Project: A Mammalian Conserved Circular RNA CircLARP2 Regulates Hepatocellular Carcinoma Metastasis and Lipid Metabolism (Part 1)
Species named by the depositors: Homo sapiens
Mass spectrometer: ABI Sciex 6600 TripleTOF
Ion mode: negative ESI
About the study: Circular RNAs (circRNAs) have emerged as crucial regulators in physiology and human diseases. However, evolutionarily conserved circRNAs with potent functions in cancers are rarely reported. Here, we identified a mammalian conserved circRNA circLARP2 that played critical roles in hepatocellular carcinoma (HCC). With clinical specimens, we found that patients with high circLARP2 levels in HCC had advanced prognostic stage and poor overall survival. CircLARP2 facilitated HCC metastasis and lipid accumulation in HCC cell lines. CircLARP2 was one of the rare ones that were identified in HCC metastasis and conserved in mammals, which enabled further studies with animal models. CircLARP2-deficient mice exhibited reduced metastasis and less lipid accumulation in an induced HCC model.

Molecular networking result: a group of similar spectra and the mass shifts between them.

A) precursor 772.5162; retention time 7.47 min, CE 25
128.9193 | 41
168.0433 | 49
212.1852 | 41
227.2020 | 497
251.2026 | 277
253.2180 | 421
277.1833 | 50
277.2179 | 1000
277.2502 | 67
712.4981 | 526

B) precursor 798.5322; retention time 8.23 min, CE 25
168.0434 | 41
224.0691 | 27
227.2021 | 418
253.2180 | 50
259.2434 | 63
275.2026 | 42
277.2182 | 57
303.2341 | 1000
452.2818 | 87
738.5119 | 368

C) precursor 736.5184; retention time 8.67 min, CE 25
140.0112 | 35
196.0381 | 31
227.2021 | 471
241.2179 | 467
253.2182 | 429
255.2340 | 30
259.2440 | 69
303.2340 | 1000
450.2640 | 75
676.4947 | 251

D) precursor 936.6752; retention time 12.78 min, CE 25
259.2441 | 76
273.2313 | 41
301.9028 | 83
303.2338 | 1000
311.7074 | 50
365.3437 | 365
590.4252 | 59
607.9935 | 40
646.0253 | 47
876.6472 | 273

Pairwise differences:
B to D: +138.1430, +C10H18
A to B: +26.0160, +C2H2
C to B: +62.0138, +C5H2

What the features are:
B: Head-group and chain ions give phosphatidylcholine: PC 14:0_20:4, C42H76NO8P, [M+HCOO]-.
D: Fragments are those of a phosphatidylcholine. Mass fits PC 20:4_24:1, C52H94NO8P, as [M+HCOO]-.
A: Fragments are those of a phosphatidylcholine. Mass fits PC 32:3, C40H74NO8P, as [M+HCOO]-.
C: PC 14:0_15:0, C37H74NO8P, [M+HCOO]-; phosphatidylcholine by its class-specific fragments.
